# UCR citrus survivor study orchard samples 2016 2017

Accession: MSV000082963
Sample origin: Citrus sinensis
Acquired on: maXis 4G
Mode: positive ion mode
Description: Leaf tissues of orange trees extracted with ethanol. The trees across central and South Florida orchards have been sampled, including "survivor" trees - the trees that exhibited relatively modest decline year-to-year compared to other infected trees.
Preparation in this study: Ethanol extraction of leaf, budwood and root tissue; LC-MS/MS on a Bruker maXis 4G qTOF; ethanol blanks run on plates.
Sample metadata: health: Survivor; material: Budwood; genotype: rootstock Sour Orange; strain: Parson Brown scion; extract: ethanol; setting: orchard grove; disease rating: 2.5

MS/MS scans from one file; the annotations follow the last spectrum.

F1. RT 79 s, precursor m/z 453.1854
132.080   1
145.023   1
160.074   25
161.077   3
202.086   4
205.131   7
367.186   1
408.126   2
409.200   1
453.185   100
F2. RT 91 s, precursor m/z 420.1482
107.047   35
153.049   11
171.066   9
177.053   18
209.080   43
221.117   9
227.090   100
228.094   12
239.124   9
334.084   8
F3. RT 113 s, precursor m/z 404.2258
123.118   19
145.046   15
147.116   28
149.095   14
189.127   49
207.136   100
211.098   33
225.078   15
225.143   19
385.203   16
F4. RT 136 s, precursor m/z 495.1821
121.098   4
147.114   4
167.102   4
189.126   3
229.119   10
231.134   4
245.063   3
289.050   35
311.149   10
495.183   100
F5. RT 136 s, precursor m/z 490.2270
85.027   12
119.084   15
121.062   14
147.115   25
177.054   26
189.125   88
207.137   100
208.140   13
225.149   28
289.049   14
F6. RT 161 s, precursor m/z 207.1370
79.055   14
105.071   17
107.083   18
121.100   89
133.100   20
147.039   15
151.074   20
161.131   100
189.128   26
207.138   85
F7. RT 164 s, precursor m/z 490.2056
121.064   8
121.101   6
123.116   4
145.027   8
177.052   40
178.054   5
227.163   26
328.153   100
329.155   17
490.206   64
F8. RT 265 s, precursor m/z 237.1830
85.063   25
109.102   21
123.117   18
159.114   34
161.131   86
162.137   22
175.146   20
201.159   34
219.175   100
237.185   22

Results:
F1 (453.1854): Likely formula C21H28N2O9 ([M+H]+, ion C21H29N2O9+).
Ranked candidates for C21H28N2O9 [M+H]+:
- CN(C)CCc1c[nH]c2ccc(OC3OC(COC(=O)CC(=O)O)C(O)C(O)C3O)cc12 (in silico), p=0.12
- CN(C)CCc1c[nH]c2cccc(OC3OC(COC(=O)CC(=O)O)C(O)C(O)C3O)c12 (in silico), p=0.06
- none of these, p=0.82
F2 (420.1482): Main product ions: 227.090 C11H15O5+, 209.080 C11H13O4+, 177.053 C10H9O3+, 107.047 C7H7O+. Likely formula C17H22O11 ([M+NH4]+, ion C17H26NO11+). Confidence 0.92.
F3 (404.2258): Composition C19H34NO8+; not identified further. Confidence 0.95.
F4 (495.1821): Likely formula C22H32O11 ([M+Na]+, ion C22H32NaO11+).
F5 (490.2270): Composition C22H36NO11+; not identified further. Confidence 0.99.
F6 (207.1370): Composition C13H19O2+; not identified further. Confidence 1.00.
F7 (490.2056): Likely formula C25H31NO9 ([M+H]+, ion C25H32NO9+).
F8 (237.1830): Composition C15H25O2+; not identified further. Confidence 1.00.
